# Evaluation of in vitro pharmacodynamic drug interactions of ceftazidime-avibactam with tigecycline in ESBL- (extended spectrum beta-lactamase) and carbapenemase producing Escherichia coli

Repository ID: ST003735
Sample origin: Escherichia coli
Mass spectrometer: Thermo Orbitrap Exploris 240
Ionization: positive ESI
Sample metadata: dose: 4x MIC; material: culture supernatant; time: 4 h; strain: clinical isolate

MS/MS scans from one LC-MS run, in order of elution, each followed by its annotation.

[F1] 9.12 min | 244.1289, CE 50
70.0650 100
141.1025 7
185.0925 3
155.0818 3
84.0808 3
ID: Ion C10H18N3O4+, likely [M+H]+ of C10H17N3O4; structure open.
Peak formulas, by exact mass: 141.1025 C7H13N2O+ (C3H5NO3 lost); 70.0650 C4H8N+ (C6H10N2O4 lost)
Ranked candidates for C10H17N3O4 [M+H]+: Gly-Pro-Ala, CC(NC(=O)C1CCCN1C(=O)CN)C(=O)O: 0.21; Pro-Ala-Gly, CC(NC(=O)C1CCCN1)C(=O)NCC(=O)O: 0.05; none of these: 0.74

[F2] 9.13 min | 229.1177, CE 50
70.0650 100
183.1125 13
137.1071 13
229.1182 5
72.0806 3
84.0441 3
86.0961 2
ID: The ion is C10H17N2O4+. Likely class: Carboxylic acids and derivatives. Possibly formed in the source.
Peak formulas, by exact mass: 229.1182 precursor; 183.1125 C9H15N2O2+ (CH2O2 lost); 137.1071 C8H13N2+ (C2H4O4 lost); 70.0650 C4H8N+ (C6H9NO4 lost)

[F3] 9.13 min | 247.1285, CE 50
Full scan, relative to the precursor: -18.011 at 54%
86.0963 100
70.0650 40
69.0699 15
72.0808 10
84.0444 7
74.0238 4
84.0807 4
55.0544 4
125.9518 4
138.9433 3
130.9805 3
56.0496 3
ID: Ion C10H19N2O5+, likely [M+H]+ of C10H18N2O5; structure open. Likely class: Carboxylic acids and derivatives.
Peak formulas, by exact mass: 86.0963 C5H12N+ (C5H7NO5 lost); 84.0807 C5H10N+ (C5H9NO5 lost); 84.0444 C4H6NO+ (C6H13NO4 lost); 74.0238 C2H4NO2+ (C8H15NO3 lost); 72.0808 C4H10N+ (C6H9NO5 lost); 70.0650 C4H8N+ (C6H11NO5 lost); 69.0699 C5H9+ (C5H10N2O5 lost)
Ranked candidates for C10H18N2O5 [M+H]+: Ile-Asp, CCC(C)C(N)C(=O)NC(CC(=O)O)C(=O)O: 0.46; Leu-Asp, CC(C)CC(N)C(=O)NC(CC(=O)O)C(=O)O: 0.06; none of these: 0.48

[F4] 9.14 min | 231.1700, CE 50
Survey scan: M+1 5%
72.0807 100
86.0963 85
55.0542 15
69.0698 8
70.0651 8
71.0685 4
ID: Ion C11H23N2O3+, likely [M+H]+ of C11H22N2O3; structure open. Likely class: Carboxylic acids and derivatives.
Peak formulas, by exact mass: 86.0963 C5H12N+ (C6H11NO3 lost); 72.0807 C4H10N+ (C7H13NO3 lost); 70.0651 C4H8N+ (C7H15NO3 lost); 69.0698 C5H9+ (C6H14N2O3 lost); 55.0542 C4H7+ (C7H16N2O3 lost)

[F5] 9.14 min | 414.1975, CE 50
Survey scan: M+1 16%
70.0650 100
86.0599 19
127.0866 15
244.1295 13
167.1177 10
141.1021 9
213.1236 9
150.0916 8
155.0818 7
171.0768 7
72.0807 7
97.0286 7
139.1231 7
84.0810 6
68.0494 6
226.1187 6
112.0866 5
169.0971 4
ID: Ion C17H28N5O7+, likely [M+H]+ of C17H27N5O7; structure open. Likely class: Polypeptides.
Peak formulas, by exact mass: 244.1295 C10H18N3O4+ (C7H10N2O3 lost); 226.1187 C10H16N3O3+ (C7H12N2O4 lost); 213.1236 C10H17N2O3+; 171.0768 C7H11N2O3+; 169.0971 C8H13N2O2+; 167.1177 C9H15N2O+; 155.0818 C7H11N2O2+; 150.0916 C9H12NO+; 141.1021 C7H13N2O+; 139.1231 C8H15N2+; 127.0866 C6H11N2O+; 112.0866 C5H10N3+; 97.0286 C5H5O2+; 86.0599 C4H8NO+; 84.0810 C5H10N+; 72.0807 C4H10N+; 70.0650 C4H8N+; 68.0494 C4H6N+
Ranked candidates for C17H27N5O7 [M+H]+: CC(NC(=O)C1CCCN1C(=O)CNC(=O)C1CC(O)CN1)C(=O)NCC(=O)O (in silico): 0.17; none of these: 0.83

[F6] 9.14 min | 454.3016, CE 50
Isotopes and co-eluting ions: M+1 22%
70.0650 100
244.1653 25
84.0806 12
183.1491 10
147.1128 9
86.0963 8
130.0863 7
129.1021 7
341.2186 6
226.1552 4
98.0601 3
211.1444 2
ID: Ion C22H40N5O5+, likely [M+H]+ of C22H39N5O5; structure open. Likely class: Polypeptides.
Peak formulas, by exact mass: 341.2186 C16H29N4O4+ (C6H11NO lost); 244.1653 C11H22N3O3+; 226.1552 C11H20N3O2+; 183.1491 C10H19N2O+; 147.1128 C6H15N2O2+; 130.0863 C6H12NO2+; 129.1021 C6H13N2O+; 86.0963 C5H12N+; 84.0806 C5H10N+; 70.0650 C4H8N+
Ranked candidates for C22H39N5O5 [M+H]+: CCC(C)C(N)C(=O)N1CCCC1C(=O)N1CCCC1C(=O)NC(CCCCN)C(=O)O (in silico): 0.20; none of these: 0.80

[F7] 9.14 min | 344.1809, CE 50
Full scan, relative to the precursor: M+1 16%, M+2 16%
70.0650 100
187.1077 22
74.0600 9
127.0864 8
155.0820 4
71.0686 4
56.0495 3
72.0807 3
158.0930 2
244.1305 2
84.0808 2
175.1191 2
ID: Ion C15H26N3O6+, likely [M+H]+ of C15H25N3O6; structure open.
Peak formulas, by exact mass: 187.1077 C8H15N2O3+ (C7H11NO3 lost); 155.0820 C7H11N2O2+ (C8H15NO4 lost); 127.0864 C6H11N2O+; 74.0600 C3H8NO+; 70.0650 C4H8N+

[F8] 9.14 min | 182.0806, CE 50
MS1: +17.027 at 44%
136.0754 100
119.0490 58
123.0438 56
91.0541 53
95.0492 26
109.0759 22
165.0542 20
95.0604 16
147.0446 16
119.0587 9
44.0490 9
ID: Putatively Tyrosine (C9H11NO3, [M+H]+): O=C(O)C(N)Cc1ccc(O)cc1. Compound class: Carboxylic acids and derivatives.
Peak formulas, by exact mass: 165.0542 C9H9O3+ (NH3 lost); 147.0446 C9H7O2+ (H2O + NH3 lost); 136.0754 C8H10NO+ (CH2O2 lost); 123.0438 C7H7O2+ (C2H5NO lost); 119.0490 C8H7O+ (CH5NO2 lost); 95.0492 C6H7O+ (C3H5NO2 lost); 91.0541 C7H7+ (C2H5NO3 lost)

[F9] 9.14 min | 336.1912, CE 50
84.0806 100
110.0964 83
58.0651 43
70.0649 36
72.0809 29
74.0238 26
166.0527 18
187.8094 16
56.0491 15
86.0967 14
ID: Ion C17H26N3O4+, likely [M+H]+ of C17H25N3O4; structure open.
Peak formulas, by exact mass: 166.0527 C11H6N2+•; 110.0964 C7H12N+; 86.0967 C5H12N+; 84.0806 C5H10N+; 74.0238 C2H4NO2+; 72.0809 C4H10N+; 70.0649 C4H8N+; 58.0651 C3H8N+; 56.0491 C3H6N+

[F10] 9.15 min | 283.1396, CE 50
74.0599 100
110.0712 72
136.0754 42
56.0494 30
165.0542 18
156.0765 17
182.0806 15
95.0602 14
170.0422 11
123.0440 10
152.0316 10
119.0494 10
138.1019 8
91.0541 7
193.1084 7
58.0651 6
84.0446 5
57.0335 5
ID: The ion is C12H19N4O4+. This ion alone may not settle the call.
Peak formulas, by exact mass: 193.1084 C9H13N4O+ (C3H6O3 lost); 182.0806 C9H12NO3+ (C3H7N3O lost); 165.0542 C9H9O3+ (C3H10N4O lost); 156.0765 C6H10N3O2+ (C6H9NO2 lost); 138.1019 C7H12N3+ (C5H7NO4 lost); 136.0754 C8H10NO+ (C4H9N3O3 lost); 123.0440 C7H7O2+ (C5H12N4O2 lost); 119.0494 C8H7O+ (C4H12N4O3 lost); 110.0712 C5H8N3+ (C7H11NO4 lost); 95.0602 C5H7N2+ (C7H12N2O4 lost); 91.0541 C7H7+ (C5H12N4O4 lost); 84.0446 C4H6NO+ (C8H13N3O3 lost); 74.0599 C3H8NO+; 58.0651 C3H8N+; 57.0335 C3H5O+; 56.0494 C3H6N+

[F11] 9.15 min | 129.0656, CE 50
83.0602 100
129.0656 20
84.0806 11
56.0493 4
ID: The ion is C5H9N2O2+. Likely class: Carboxylic acids and derivatives.
Peak formulas, by exact mass: 129.0656 precursor; 83.0602 C4H7N2+ (CH2O2 lost)
Ranked candidates: Glutamine, NC(=O)CCC(N)C(=O)O as [M+H-H2O]+: 0.30; 2-Amino-4-cyanobutanoic acid, N#CCCC(N)C(=O)O as [M+H]+: 0.17; 5-amino-3,4-dihydro-2H-pyrrole-2-carboxylic acid, NC1=NC(C(=O)O)CC1 as [M+H]+: 0.06; none of these: 0.47

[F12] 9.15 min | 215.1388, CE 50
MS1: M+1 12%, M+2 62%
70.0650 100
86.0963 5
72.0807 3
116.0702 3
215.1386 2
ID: The ion is C10H19N2O3+. Likely class: Carboxylic acids and derivatives.
Peak formulas, by exact mass: 215.1386 precursor; 86.0963 C5H12N+ (C5H7NO3 lost); 70.0650 C4H8N+ (C6H11NO3 lost)

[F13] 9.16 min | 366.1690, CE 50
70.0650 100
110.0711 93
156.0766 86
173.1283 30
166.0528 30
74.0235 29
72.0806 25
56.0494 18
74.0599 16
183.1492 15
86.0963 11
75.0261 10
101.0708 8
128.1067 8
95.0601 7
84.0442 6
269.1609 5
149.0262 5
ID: Ion C14H28N3O6S+, likely [M+H]+ of C14H27N3O6S; structure open. Likely class: Polypeptides.
Peak formulas, by exact mass: 183.1492 C10H19N2O+ (C4H9NO5S lost); 173.1283 C8H17N2O2+ (C6H11NO4S lost); 166.0528 C5H12NO3S+; 156.0766 C6H10N3O2+; 149.0262 C5H9O3S+; 128.1067 C7H14NO+; 110.0711 C5H8N3+; 101.0708 C4H9N2O+; 95.0601 C5H7N2+; 86.0963 C5H12N+; 84.0442 C4H6NO+; 74.0599 C3H8NO+; 74.0235 C2H4NO2+; 72.0806 C4H10N+; 70.0650 C4H8N+; 56.0494 C3H6N+
Ranked candidates for C14H27N3O6S [M+H]+: CC(C)C(NC(=O)C(N)C(C)O)C(=O)NC(CCS(C)=O)C(=O)O (in silico): 0.18; none of these: 0.82

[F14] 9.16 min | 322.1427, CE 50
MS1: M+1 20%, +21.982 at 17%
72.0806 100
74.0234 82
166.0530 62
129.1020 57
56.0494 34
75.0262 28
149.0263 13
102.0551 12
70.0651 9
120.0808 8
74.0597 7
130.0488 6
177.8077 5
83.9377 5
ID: Ion C12H24N3O5S+, likely [M+H]+ of C12H23N3O5S; structure open. Likely class: Polypeptides.
Peak formulas, by exact mass: 166.0530 C5H12NO3S+ (C7H12N2O2 lost); 149.0263 C5H9O3S+ (C7H15N3O2 lost); 130.0488 C5H8NO3+ (C7H16N2O2S lost); 129.1020 C6H13N2O+ (C6H11NO4S lost); 120.0808 C8H10N+; 102.0551 C4H8NO2+; 74.0597 C3H8NO+; 74.0234 C2H4NO2+; 72.0806 C4H10N+; 70.0651 C4H8N+; 56.0494 C3H6N+
Ranked candidates for C12H23N3O5S [M+H]+: CC(C)C(NC(=O)CN)C(=O)NC(CCS(C)=O)C(=O)O (in silico): 0.11; CC(C)C(N)C(=O)NCC(=O)NC(CCS(C)=O)C(=O)O (in silico): 0.03; none of these: 0.86

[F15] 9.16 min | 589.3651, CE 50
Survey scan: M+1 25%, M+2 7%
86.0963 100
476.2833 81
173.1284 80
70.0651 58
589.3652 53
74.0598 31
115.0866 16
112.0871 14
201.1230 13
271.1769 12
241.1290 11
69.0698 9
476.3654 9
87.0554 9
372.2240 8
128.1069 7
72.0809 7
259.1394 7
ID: Ion C25H49N8O8+, likely [M+H]+ of C25H48N8O8; structure open. Likely class: Carboxylic acids and derivatives.
Peak formulas, by exact mass: 589.3652 precursor; 372.2240 C16H30N5O5+; 271.1769 C12H23N4O3+; 259.1394 C10H19N4O4+; 241.1290 C10H17N4O3+; 201.1230 C9H17N2O3+; 173.1284 C8H17N2O2+; 128.1069 C7H14NO+; 115.0866 C5H11N2O+; 112.0871 C5H10N3+; 87.0554 C3H7N2O+; 86.0963 C5H12N+; 74.0598 C3H8NO+; 72.0809 C4H10N+; 70.0651 C4H8N+; 69.0698 C5H9+

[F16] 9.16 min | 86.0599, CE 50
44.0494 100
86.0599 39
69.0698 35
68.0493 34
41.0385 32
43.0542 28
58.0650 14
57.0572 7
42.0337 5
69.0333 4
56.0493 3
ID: Ion C4H8NO+, likely [M+H]+ of C4H7NO; structure open.
Peak formulas, by exact mass: 86.0599 precursor; 68.0493 C4H6N+ (H2O lost); 58.0650 C3H8N+ (CO lost); 44.0494 C2H6N+ (C2H2O lost); 43.0542 C3H7+ (HNCO lost); 42.0337 C2H4N+ (C2H4O lost); 41.0385 C3H5+ (CH3NO lost)
Ranked candidates for C4H7NO [M+H]+: pyrrolidin-3-one, O=C1CCNC1: 0.10; 2-methylazetidin-3-one, CC1NCC1=O: 0.03; none of these: 0.87

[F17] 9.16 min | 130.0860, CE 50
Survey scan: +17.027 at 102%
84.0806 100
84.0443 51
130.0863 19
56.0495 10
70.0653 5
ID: The ion is C6H12NO2+. Likely class: Carboxylic acids and derivatives. Possibly formed in the source.
Peak formulas, by exact mass: 130.0863 precursor; 84.0806 C5H10N+ (CH2O2 lost); 84.0443 C4H6NO+ (C2H6O lost); 70.0653 C4H8N+ (C2H4O2 lost); 56.0495 C3H6N+ (C3H6O2 lost)

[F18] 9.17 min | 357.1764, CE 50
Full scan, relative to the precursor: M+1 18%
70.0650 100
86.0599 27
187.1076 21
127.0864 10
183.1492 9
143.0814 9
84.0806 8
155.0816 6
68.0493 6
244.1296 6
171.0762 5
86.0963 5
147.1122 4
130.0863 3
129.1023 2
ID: Ion C15H25N4O6+, likely [M+H]+ of C15H24N4O6; structure open.
Peak formulas, by exact mass: 244.1296 C10H18N3O4+ (C5H7NO2 lost); 187.1076 C8H15N2O3+ (C7H10N2O3 lost); 183.1492 C10H19N2O+ (C5H6N2O5 lost); 171.0762 C7H11N2O3+ (C8H14N2O3 lost); 155.0816 C7H11N2O2+; 147.1122 C6H15N2O2+; 143.0814 C6H11N2O2+; 127.0864 C6H11N2O+; 86.0963 C5H12N+; 86.0599 C4H8NO+; 84.0806 C5H10N+; 70.0650 C4H8N+; 68.0493 C4H6N+
Ranked candidates for C15H24N4O6 [M+H]+: CC(NC(=O)C1CCCN1C(=O)CNC(=O)C1CC(O)CN1)C(=O)O (in silico): 0.18; none of these: 0.82

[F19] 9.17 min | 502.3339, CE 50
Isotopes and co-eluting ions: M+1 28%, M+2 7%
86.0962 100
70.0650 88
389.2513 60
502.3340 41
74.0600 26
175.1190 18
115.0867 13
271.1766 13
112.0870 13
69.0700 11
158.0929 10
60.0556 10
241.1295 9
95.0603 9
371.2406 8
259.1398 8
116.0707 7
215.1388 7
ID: Ion C22H44N7O6+, likely [M+H]+ of C22H43N7O6; structure open.
Peak formulas, by exact mass: 502.3340 precursor; 371.2406 C16H31N6O4+ (C6H13NO2 lost); 271.1766 C12H23N4O3+; 259.1398 C10H19N4O4+; 241.1295 C10H17N4O3+; 215.1388 C10H19N2O3+; 175.1190 C6H15N4O2+; 158.0929 C6H12N3O2+; 116.0707 C5H10NO2+; 115.0867 C5H11N2O+; 112.0870 C5H10N3+; 95.0603 C5H7N2+; 86.0962 C5H12N+; 74.0600 C3H8NO+; 70.0650 C4H8N+; 69.0700 C5H9+

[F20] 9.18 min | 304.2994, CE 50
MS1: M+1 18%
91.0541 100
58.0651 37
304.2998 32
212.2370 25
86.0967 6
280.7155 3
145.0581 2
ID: The ion is C21H38N+. Likely class: Benzene and substituted derivatives.
Peak formulas, by exact mass: 304.2998 precursor; 212.2370 C14H30N+ (C7H8 lost); 91.0541 C7H7+; 86.0967 C5H12N+; 58.0651 C3H8N+

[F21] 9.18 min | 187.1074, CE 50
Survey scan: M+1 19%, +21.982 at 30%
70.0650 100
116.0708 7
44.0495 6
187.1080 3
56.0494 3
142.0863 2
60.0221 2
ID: The ion is C8H15N2O3+. Likely class: Carboxylic acids and derivatives.
Peak formulas, by exact mass: 187.1080 precursor; 116.0708 C5H10NO2+ (C3H5NO lost); 70.0650 C4H8N+ (C4H7NO3 lost); 44.0495 C2H6N+ (C6H9NO3 lost)

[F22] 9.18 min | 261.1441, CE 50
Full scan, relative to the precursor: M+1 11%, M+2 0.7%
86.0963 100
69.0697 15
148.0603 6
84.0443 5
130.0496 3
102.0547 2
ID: Tentative: Leu-Glu (C11H20N2O5, [M+H]+), CC(C)CC(N)C(=O)NC(CCC(=O)O)C(=O)O, or a close isomer. The spectrum does not separate it from Isoleucylglutamate (CCC(C)C(N)C(=O)NC(CCC(=O)O)C(=O)O). Compound class: Organic acids and derivatives / Carboxylic acids and derivatives.
Peak formulas, by exact mass: 148.0603 C5H10NO4+ (C6H11NO lost); 130.0496 C5H8NO3+ (C6H13NO2 lost); 102.0547 C4H8NO2+ (C7H13NO3 lost); 86.0963 C5H12N+ (C6H9NO5 lost); 84.0443 C4H6NO+ (C7H15NO4 lost); 69.0697 C5H9+ (C6H12N2O5 lost)

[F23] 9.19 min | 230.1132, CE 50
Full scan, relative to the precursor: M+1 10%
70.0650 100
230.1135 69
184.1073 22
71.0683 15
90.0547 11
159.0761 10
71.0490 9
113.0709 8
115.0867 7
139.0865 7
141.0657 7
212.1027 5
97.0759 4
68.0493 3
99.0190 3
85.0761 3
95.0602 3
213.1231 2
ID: The ion is C9H16N3O4+. Likely class: Carboxylic acids and derivatives.
Peak formulas, by exact mass: 230.1135 precursor; 212.1027 C9H14N3O3+ (H2O lost); 184.1073 C8H14N3O2+ (CH2O2 lost); 159.0761 C6H11N2O3+ (C3H5NO lost); 141.0657 C6H9N2O2+ (C3H7NO2 lost); 139.0865 C7H11N2O+ (C2H5NO3 lost); 115.0867 C5H11N2O+ (C4H5NO3 lost); 113.0709 C5H9N2O+ (C4H7NO3 lost); 90.0547 C3H8NO2+ (C6H8N2O2 lost); 71.0490 C4H7O+ (C5H9N3O3 lost); 70.0650 C4H8N+ (C5H8N2O4 lost)

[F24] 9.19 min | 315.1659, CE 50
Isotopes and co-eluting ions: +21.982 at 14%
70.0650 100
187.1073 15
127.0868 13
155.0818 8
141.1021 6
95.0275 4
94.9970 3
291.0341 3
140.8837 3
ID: Ion C13H23N4O5+, likely [M+H]+ of C13H22N4O5; structure open. Likely class: Polypeptides.
Peak formulas, by exact mass: 187.1073 C8H15N2O3+ (C5H8N2O2 lost); 155.0818 C7H11N2O2+ (C6H12N2O3 lost); 141.1021 C7H13N2O+ (C6H10N2O4 lost); 127.0868 C6H11N2O+ (C7H12N2O4 lost); 70.0650 C4H8N+
Ranked candidates for C13H22N4O5 [M+H]+: CC(N)C(=O)NCC(=O)N1CCCC1C(=O)NC(C)C(=O)O (in silico): 0.21; none of these: 0.79

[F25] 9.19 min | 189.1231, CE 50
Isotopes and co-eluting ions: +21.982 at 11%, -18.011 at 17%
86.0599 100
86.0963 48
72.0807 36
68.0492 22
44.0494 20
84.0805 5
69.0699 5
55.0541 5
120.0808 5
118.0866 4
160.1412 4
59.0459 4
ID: Ion C8H17N2O3+, likely [M+H]+ of C8H16N2O3; structure open. Likely class: Carboxylic acids and derivatives.
Peak formulas, by exact mass: 118.0866 C5H12NO2+ (C3H5NO lost); 86.0963 C5H12N+ (C3H5NO3 lost); 86.0599 C4H8NO+ (C4H9NO2 lost); 84.0805 C5H10N+ (C3H7NO3 lost); 72.0807 C4H10N+ (C4H7NO3 lost); 69.0699 C5H9+ (C3H8N2O3 lost); 68.0492 C4H6N+ (C4H11NO3 lost); 55.0541 C4H7+ (C4H10N2O3 lost); 44.0494 C2H6N+ (C6H11NO3 lost)

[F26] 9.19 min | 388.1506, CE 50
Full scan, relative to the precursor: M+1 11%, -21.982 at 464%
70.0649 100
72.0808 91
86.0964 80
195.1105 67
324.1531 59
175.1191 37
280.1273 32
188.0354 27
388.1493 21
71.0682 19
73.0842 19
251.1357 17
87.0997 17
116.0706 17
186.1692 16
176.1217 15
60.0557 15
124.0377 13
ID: Ion C14H27N3NaO6S+, likely [M+Na]+ of C14H27N3O6S; structure open.
Peak formulas, by exact mass: 388.1493 precursor; 324.1531 C13H23N3NaO5+ (CH4OS lost); 280.1273 C11H19N3NaO4+ (C3H8O2S lost); 251.1357 C11H20N2NaO3+ (C3H7NO3S lost); 195.1105 C8H16N2NaO2+ (C6H11NO4S lost); 188.0354 C5H11NNaO3S+; 124.0377 C4H7NNaO2+; 116.0706 C5H10NO2+; 86.0964 C5H12N+; 72.0808 C4H10N+; 70.0649 C4H8N+

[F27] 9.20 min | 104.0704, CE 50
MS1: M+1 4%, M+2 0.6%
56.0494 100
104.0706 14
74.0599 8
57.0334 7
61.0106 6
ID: The ion is C4H10NO2+.
Peak formulas, by exact mass: 104.0706 precursor; 74.0599 C3H8NO+ (CH2O lost); 57.0334 C3H5O+ (CH5NO lost); 56.0494 C3H6N+ (CH4O2 lost)

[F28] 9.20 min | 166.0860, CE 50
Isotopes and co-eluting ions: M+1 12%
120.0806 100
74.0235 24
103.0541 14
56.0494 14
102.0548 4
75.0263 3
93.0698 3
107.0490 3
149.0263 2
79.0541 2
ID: The ion is C9H12NO2+. Likely class: Carboxylic acids and derivatives.
Peak formulas, by exact mass: 120.0806 C8H10N+ (CH2O2 lost); 103.0541 C8H7+ (CH5NO2 lost); 74.0235 C2H4NO2+ (C7H8 lost); 56.0494 C3H6N+ (C6H6O2 lost)

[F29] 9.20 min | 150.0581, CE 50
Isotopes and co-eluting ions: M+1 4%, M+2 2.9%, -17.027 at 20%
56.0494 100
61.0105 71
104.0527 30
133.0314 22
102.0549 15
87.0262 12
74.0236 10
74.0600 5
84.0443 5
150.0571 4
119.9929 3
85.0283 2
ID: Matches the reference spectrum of Methionine. Formula C5H11NO2S, ion [M+H]+, structure CSCCC(N)C(=O)O. (Carboxylic acids and derivatives).
Peak formulas, by exact mass: 150.0571 precursor; 133.0314 C5H9O2S+ (NH3 lost); 104.0527 C4H10NS+ (CH2O2 lost); 102.0549 C4H8NO2+ (CH4S lost); 87.0262 C4H7S+ (CH5NO2 lost); 85.0283 C4H5O2+ (CH7NS lost); 84.0443 C4H6NO+ (CH6OS lost); 74.0600 C3H8NO+ (C2H4OS lost); 74.0236 C2H4NO2+ (C3H8S lost); 61.0105 C2H5S+ (C3H7NO2 lost); 56.0494 C3H6N+ (C2H6O2S lost)
